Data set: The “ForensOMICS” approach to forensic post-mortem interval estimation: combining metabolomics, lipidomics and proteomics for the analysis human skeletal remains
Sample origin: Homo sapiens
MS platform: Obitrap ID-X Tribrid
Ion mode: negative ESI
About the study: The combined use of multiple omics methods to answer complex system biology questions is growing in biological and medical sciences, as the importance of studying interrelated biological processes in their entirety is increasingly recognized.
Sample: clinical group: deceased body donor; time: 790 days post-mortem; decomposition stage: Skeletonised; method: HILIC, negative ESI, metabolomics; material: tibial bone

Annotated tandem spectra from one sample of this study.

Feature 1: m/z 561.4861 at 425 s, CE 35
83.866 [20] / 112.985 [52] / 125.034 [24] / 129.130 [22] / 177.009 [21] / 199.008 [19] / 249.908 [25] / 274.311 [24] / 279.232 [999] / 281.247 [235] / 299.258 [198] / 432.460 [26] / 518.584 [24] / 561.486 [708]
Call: The ion is C36H65O4-. Class: Fatty Acyls.
Peak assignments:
- 279.232: C18H31O2-
- 281.247: C18H33O2-
- 299.258: C18H35O3-
- 561.486: precursor

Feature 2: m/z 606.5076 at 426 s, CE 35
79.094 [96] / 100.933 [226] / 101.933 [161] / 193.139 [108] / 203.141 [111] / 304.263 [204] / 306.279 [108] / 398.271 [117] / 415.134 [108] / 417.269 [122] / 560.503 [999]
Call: The ion is C37H68NO5-.
Peak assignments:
- 304.263: C20H34NO-
- 306.279: C20H36NO-
- 560.503: C36H66NO3- loss of CH2O2

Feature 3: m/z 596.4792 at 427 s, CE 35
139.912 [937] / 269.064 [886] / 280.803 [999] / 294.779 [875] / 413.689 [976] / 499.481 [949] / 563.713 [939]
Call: No confident match or formula.

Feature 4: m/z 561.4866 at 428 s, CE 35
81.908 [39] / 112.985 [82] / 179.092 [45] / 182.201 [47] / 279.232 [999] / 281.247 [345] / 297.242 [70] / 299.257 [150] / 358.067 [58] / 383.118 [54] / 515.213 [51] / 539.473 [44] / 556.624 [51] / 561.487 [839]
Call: The ion is C36H65O4-.
Peak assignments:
- 279.232: C18H31O2-
- 281.247: C18H33O2-
- 297.242: C18H33O3-
- 299.257: C18H35O3-
- 561.487: precursor

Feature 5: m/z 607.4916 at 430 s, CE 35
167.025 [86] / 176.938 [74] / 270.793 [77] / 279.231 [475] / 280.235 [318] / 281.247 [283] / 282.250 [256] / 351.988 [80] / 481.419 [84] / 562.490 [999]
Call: The ion is C37H67O6-.
Peak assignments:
- 279.231: C18H31O2-
- 281.247: C18H33O2-

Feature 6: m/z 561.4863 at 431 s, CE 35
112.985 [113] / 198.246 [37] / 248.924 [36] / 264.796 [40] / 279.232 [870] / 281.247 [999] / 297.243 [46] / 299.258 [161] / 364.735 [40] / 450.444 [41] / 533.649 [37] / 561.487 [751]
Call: The ion is C36H65O4-. Class: Fatty Acyls.
Peak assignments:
- 279.232: C18H31O2-
- 281.247: C18H33O2-
- 297.243: C18H33O3-
- 299.258: C18H35O3-
- 561.487: precursor

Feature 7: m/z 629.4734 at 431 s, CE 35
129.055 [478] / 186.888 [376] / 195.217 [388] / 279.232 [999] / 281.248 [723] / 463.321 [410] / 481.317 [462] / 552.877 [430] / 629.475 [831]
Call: The ion is C37H66NaO6-. Another ion of the same compound would help confirm this.
Peak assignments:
- 129.055: C6H9O3-
- 629.475: precursor

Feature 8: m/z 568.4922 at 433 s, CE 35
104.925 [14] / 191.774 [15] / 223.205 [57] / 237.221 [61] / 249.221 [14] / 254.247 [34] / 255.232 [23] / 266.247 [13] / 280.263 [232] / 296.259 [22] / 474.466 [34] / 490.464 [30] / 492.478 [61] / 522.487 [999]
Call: The ion is C34H66NO5-.
Peak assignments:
- 223.205: C15H27O-
- 237.221: C16H29O-
- 280.263: C18H34NO-
- 492.478: C32H62NO2- loss of C2H4O3
- 522.487: C33H64NO3- loss of CH2O2

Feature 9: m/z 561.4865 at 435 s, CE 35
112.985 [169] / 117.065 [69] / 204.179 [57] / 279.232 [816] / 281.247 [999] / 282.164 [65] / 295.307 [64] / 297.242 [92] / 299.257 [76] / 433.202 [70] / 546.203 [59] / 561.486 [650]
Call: The ion is C36H65O4-.
Peak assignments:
- 279.232: C18H31O2-
- 281.247: C18H33O2-
- 297.242: C18H33O3-
- 299.257: C18H35O3-
- 561.486: precursor

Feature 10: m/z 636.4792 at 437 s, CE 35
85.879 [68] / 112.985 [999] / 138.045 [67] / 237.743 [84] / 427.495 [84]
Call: The ion is C35H67NNaO7-. Another ion of the same compound would help confirm this.
Peak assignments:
- 112.985: C2H2NaO4-

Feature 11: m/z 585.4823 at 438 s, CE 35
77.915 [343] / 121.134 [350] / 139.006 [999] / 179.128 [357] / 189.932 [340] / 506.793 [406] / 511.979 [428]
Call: No annotation.

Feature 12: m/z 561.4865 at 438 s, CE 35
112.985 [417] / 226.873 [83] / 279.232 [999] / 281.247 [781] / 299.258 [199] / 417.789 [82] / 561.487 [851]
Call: The ion is C36H65O4-.
Peak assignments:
- 279.232: C18H31O2-
- 281.247: C18H33O2-
- 299.258: C18H35O3-
- 561.487: precursor

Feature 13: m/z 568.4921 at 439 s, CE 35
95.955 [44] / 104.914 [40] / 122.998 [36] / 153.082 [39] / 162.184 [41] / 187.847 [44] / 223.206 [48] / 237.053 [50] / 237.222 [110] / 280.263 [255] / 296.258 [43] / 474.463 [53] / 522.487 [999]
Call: The ion is C34H66NO5-.
Peak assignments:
- 223.206: C15H27O-
- 237.222: C16H29O-
- 280.263: C18H34NO-
- 296.258: C18H34NO2-
- 474.463: C32H60NO- loss of C2H6O4
- 522.487: C33H64NO3- loss of CH2O2

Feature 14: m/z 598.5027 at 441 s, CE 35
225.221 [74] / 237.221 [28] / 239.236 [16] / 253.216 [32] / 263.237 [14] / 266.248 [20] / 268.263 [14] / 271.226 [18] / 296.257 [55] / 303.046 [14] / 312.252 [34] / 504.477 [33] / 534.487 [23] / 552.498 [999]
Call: The ion is C35H68NO6-. Class: Sphingolipids.
Peak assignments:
- 225.221: C15H29O-
- 296.257: C18H34NO2-
- 552.498: C34H66NO4- loss of CH2O2

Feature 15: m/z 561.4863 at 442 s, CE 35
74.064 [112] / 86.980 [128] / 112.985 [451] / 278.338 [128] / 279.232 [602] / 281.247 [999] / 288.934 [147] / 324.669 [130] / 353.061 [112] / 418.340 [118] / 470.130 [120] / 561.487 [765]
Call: The ion is C36H65O4-.
Peak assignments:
- 279.232: C18H31O2-
- 281.247: C18H33O2-
- 561.487: precursor

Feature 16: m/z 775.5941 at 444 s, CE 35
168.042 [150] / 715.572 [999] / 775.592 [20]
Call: Lipid SM 36:1;O2 (C41H83N2O6P, [M+HCOO]-); chains and positions are not fixed.
Peak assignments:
- 168.042: C4H11NO4P-
- 715.572: C40H80N2O6P- loss of C2H4O2
- 775.592: precursor

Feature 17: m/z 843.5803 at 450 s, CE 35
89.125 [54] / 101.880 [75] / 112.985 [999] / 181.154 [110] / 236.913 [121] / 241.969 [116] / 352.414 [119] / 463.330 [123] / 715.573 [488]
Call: The ion is C43H85N2NaO10P-. Another ion of the same compound would help confirm this.
Peak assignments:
- 112.985: C2H2NaO4-

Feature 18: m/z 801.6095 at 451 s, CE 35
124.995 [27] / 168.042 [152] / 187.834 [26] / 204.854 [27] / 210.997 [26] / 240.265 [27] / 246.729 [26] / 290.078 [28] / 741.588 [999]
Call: Fragments are those of a sphingomyelin. Mass fits SM 38:2;O2, C43H85N2O6P, as [M+HCOO]-.
Peak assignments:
- 168.042: C4H11NO4P-
- 741.588: C42H82N2O6P- loss of C2H4O2

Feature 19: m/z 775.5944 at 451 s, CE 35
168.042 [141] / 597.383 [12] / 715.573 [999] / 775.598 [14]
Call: Lipid SM 36:1;O2 (C41H83N2O6P, [M+HCOO]-); chains and positions are not fixed.
Peak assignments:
- 168.042: C4H11NO4P-
- 715.573: C40H80N2O6P- loss of C2H4O2
- 775.598: precursor

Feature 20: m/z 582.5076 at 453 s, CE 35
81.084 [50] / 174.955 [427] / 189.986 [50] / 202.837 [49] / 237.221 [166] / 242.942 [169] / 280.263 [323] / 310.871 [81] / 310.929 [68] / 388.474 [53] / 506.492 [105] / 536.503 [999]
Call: The ion is C35H68NO5-.
Peak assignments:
- 237.221: C16H29O-
- 280.263: C18H34NO-
- 506.492: C33H64NO2- loss of C2H4O3
- 536.503: C34H66NO3- loss of CH2O2
